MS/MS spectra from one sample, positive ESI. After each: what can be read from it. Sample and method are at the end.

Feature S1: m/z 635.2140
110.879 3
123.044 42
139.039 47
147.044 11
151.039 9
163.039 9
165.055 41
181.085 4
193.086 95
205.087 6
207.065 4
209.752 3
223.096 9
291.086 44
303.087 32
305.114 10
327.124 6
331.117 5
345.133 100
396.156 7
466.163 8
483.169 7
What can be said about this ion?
C34H35O12+; most likely C34H34O12 as [M+H]+. No structure assigned. Likely class: Flavonoids. Confidence 0.98. Eluted at 5.6 min.
Assigned peaks: 345.133: C19H21O6+; 327.124: C19H19O5+; 303.087: C16H15O6+; 291.086: C15H15O6+; 207.065: C11H11O4+; 205.087: C12H13O3+; 193.086: C11H13O3+; 165.055: C9H9O3+; 163.039: C9H7O3+; 151.039: C8H7O3+; 147.044: C9H7O2+; 139.039: C7H7O3+; 123.044: C7H7O2+

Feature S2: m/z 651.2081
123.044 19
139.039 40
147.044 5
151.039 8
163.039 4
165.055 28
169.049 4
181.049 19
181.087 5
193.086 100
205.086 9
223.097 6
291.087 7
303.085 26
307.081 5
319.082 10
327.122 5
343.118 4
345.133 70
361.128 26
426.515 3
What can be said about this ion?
C34H35O13+; most likely C34H34O13 as [M+H]+. No structure assigned. Confidence 0.99. Eluted at 5.8 min.
Assigned peaks: 361.128: C19H21O7+; 345.133: C19H21O6+; 343.118: C19H19O6+; 319.082: C16H15O7+; 307.081: C15H15O7+; 291.087: C15H15O6+; 223.097: C12H15O4+; 205.086: C12H13O3+; 193.086: C11H13O3+; 181.087: C10H13O3+; 181.049: C9H9O4+; 165.055: C9H9O3+; 151.039: C8H7O3+; 147.044: C9H7O2+; 139.039: C7H7O3+; 123.044: C7H7O2+

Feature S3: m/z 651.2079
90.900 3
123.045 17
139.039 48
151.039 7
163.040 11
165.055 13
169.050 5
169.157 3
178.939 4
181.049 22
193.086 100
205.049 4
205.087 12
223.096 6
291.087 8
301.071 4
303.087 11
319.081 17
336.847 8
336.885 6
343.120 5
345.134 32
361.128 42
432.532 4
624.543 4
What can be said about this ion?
C34H35O13+; most likely C34H34O13 as [M+H]+. No structure assigned. Confidence 0.97. Eluted at 5.8 min.
Assigned peaks: 361.128: C19H21O7+; 345.134: C19H21O6+; 319.081: C16H15O7+; 303.087: C16H15O6+; 301.071: C16H13O6+; 291.087: C15H15O6+; 223.096: C12H15O4+; 205.087: C12H13O3+; 193.086: C11H13O3+; 181.049: C9H9O4+; 169.050: C8H9O4+; 165.055: C9H9O3+; 163.040: C9H7O3+; 151.039: C8H7O3+; 139.039: C7H7O3+; 123.045: C7H7O2+

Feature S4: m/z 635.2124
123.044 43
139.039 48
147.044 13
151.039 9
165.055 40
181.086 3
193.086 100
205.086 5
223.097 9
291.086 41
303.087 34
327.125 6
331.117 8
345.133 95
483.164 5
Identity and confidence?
C34H35O12+; most likely C34H34O12 as [M+H]+. No structure assigned. Confidence 0.99. Eluted at 5.7 min.
Assigned peaks: 483.164: C26H27O9+; 345.133: C19H21O6+; 331.117: C18H19O6+; 303.087: C16H15O6+; 291.086: C15H15O6+; 223.097: C12H15O4+; 205.086: C12H13O3+; 193.086: C11H13O3+; 165.055: C9H9O3+; 151.039: C8H7O3+; 147.044: C9H7O2+; 139.039: C7H7O3+; 123.044: C7H7O2+

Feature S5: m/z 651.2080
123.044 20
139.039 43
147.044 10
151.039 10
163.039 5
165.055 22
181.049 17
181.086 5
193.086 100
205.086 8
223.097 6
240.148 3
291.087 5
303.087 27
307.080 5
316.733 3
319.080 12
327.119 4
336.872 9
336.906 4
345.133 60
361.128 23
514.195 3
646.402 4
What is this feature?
C34H35O13+; most likely C34H34O13 as [M+H]+. No structure assigned. Confidence 0.99. Eluted at 5.8 min.
Assigned peaks: 361.128: C19H21O7+; 345.133: C19H21O6+; 303.087: C16H15O6+; 291.087: C15H15O6+; 223.097: C12H15O4+; 205.086: C12H13O3+; 193.086: C11H13O3+; 181.086: C10H13O3+; 165.055: C9H9O3+; 163.039: C9H7O3+; 151.039: C8H7O3+; 147.044: C9H7O2+; 139.039: C7H7O3+; 123.044: C7H7O2+

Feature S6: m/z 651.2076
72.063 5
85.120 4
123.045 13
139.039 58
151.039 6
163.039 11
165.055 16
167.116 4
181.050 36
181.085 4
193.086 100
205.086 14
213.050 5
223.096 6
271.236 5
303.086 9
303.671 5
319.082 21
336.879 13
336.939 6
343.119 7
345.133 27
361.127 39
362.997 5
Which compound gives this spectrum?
C34H35O13+; most likely C34H34O13 as [M+H]+. No structure assigned. Likely class: Flavonoids. Confidence 0.96. Eluted at 5.8 min.
Assigned peaks: 345.133: C19H21O6+; 343.119: C19H19O6+; 319.082: C16H15O7+; 303.086: C16H15O6+; 205.086: C12H13O3+; 193.086: C11H13O3+; 181.050: C9H9O4+; 165.055: C9H9O3+; 163.039: C9H7O3+; 151.039: C8H7O3+; 139.039: C7H7O3+; 123.045: C7H7O2+

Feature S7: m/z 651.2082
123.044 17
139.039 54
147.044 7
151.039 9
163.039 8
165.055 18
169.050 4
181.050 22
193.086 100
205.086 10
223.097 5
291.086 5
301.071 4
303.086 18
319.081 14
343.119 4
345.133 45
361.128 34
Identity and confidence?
C34H35O13+; most likely C34H34O13 as [M+H]+. No structure assigned. Confidence 0.99. Eluted at 5.7 min.
Assigned peaks: 361.128: C19H21O7+; 345.133: C19H21O6+; 343.119: C19H19O6+; 319.081: C16H15O7+; 303.086: C16H15O6+; 291.086: C15H15O6+; 223.097: C12H15O4+; 205.086: C12H13O3+; 193.086: C11H13O3+; 181.050: C9H9O4+; 169.050: C8H9O4+; 165.055: C9H9O3+; 163.039: C9H7O3+; 151.039: C8H7O3+; 147.044: C9H7O2+; 139.039: C7H7O3+; 123.044: C7H7O2+

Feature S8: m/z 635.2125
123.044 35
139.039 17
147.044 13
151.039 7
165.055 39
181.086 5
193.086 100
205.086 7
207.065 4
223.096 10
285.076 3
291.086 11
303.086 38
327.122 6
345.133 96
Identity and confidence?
C34H35O12+; most likely C34H34O12 as [M+H]+. No structure assigned. Confidence 0.99. Eluted at 6.0 min.
Assigned peaks: 345.133: C19H21O6+; 327.122: C19H19O5+; 303.086: C16H15O6+; 291.086: C15H15O6+; 223.096: C12H15O4+; 207.065: C11H11O4+; 205.086: C12H13O3+; 193.086: C11H13O3+; 181.086: C10H13O3+; 165.055: C9H9O3+; 151.039: C8H7O3+; 147.044: C9H7O2+; 139.039: C7H7O3+; 123.044: C7H7O2+

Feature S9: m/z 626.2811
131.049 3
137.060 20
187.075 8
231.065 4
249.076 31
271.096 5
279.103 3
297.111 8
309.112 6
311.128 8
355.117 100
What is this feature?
No confident match or formula. Eluted at 5.9 min.

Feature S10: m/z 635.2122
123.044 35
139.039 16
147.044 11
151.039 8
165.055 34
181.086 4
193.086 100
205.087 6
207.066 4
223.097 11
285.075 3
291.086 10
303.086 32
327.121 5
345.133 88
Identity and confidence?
C34H35O12+; most likely C34H34O12 as [M+H]+. No structure assigned. Confidence 0.99. Eluted at 5.9 min.
Assigned peaks: 345.133: C19H21O6+; 303.086: C16H15O6+; 291.086: C15H15O6+; 223.097: C12H15O4+; 205.087: C12H13O3+; 193.086: C11H13O3+; 181.086: C10H13O3+; 165.055: C9H9O3+; 151.039: C8H7O3+; 147.044: C9H7O2+; 139.039: C7H7O3+; 123.044: C7H7O2+

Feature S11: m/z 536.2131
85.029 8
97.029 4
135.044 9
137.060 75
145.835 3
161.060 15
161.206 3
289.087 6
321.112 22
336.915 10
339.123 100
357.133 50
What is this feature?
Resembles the [M+NH4]+ spectrum of Styraxlignolide f (COc1ccc(CC2C(=O)OCC2Cc2ccc(OC3OC(CO)C(O)C(O)C3O)c(OC)c2)cc1OC, m/z 552.2439); the precursor differs by -CH4. So [M+NH4]+ of C26H30O11. The formula is firmer than the structure. Eluted at 5.7 min.
Assigned peaks: 357.133: C20H21O6+; 339.123: C20H19O5+; 289.087: C19H13O3+; 161.060: C10H9O2+; 137.060: C8H9O2+; 135.044: C8H7O2+; 97.029: C5H5O2+; 85.029: C4H5O2+

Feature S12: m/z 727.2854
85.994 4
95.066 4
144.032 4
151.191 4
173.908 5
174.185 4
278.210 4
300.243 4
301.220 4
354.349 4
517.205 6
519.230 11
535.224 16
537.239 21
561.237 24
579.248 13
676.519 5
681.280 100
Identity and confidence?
No confident match or formula. Eluted at 5.7 min.

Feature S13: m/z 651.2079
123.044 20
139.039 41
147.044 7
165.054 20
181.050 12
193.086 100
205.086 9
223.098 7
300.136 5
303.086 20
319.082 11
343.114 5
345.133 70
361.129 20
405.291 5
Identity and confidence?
C34H35O13+; most likely C34H34O13 as [M+H]+. No structure assigned. Confidence 0.99. Eluted at 5.8 min.
Assigned peaks: 361.129: C19H21O7+; 345.133: C19H21O6+; 319.082: C16H15O7+; 303.086: C16H15O6+; 223.098: C12H15O4+; 205.086: C12H13O3+; 193.086: C11H13O3+; 181.050: C9H9O4+; 165.054: C9H9O3+; 147.044: C9H7O2+; 139.039: C7H7O3+; 123.044: C7H7O2+

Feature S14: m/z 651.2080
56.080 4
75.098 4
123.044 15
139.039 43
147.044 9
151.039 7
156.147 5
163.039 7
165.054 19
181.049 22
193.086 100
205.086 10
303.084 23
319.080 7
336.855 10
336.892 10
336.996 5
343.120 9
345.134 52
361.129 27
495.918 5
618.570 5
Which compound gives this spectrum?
C34H35O13+; most likely C34H34O13 as [M+H]+. No structure assigned. Confidence 0.98. Eluted at 5.8 min.
Assigned peaks: 361.129: C19H21O7+; 345.134: C19H21O6+; 205.086: C12H13O3+; 193.086: C11H13O3+; 181.049: C9H9O4+; 165.054: C9H9O3+; 163.039: C9H7O3+; 151.039: C8H7O3+; 147.044: C9H7O2+; 139.039: C7H7O3+; 123.044: C7H7O2+

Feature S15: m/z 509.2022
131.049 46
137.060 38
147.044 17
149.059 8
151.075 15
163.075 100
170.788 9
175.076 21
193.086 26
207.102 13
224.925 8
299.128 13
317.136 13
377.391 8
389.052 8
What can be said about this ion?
The ion is C25H33O11+. Confidence 1.00. Eluted at 5.9 min.
Assigned peaks: 299.128: C18H19O4+; 207.102: C12H15O3+; 193.086: C11H13O3+; 175.076: C11H11O2+; 163.075: C10H11O2+; 151.075: C9H11O2+; 149.059: C9H9O2+; 147.044: C9H7O2+; 137.060: C8H9O2+; 131.049: C9H7O+

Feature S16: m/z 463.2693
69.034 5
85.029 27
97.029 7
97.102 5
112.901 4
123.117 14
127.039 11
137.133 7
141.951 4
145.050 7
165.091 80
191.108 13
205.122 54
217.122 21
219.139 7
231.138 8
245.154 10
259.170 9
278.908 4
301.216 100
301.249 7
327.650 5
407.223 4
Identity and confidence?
The ion is C26H39O7+. Confidence 0.98. Eluted at 5.7 min.
Assigned peaks: 301.216: C20H29O2+; 259.170: C17H23O2+; 245.154: C16H21O2+; 231.138: C15H19O2+; 217.122: C14H17O2+; 205.122: C13H17O2+; 191.108: C12H15O2+; 165.091: C10H13O2+; 145.050: C6H9O4+; 137.133: C10H17+; 127.039: C6H7O3+; 123.117: C9H15+; 97.102: C7H13+; 97.029: C5H5O2+; 85.029: C4H5O2+; 69.034: C4H5O+

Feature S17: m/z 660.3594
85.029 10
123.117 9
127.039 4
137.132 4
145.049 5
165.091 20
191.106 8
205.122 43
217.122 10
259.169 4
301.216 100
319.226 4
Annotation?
C32H54NO13+; most likely C32H50O13 as [M+NH4]+. No structure assigned. Likely class: Prenol lipids. Confidence 1.00. Eluted at 5.7 min.
Assigned peaks: 301.216: C20H29O2+; 217.122: C14H17O2+; 205.122: C13H17O2+; 191.106: C12H15O2+; 165.091: C10H13O2+; 145.049: C6H9O4+; 127.039: C6H7O3+; 123.117: C9H15+; 85.029: C4H5O2+

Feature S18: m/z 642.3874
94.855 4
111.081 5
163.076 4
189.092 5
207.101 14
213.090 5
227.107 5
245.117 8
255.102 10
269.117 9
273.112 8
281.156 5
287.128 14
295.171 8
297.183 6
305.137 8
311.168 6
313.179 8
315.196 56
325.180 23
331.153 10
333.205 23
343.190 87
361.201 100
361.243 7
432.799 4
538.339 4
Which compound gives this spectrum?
No annotation. Eluted at 6.0 min.

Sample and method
Organism: Sequoiadendron giganteum
Instrument: Orbitrap Fusion
Study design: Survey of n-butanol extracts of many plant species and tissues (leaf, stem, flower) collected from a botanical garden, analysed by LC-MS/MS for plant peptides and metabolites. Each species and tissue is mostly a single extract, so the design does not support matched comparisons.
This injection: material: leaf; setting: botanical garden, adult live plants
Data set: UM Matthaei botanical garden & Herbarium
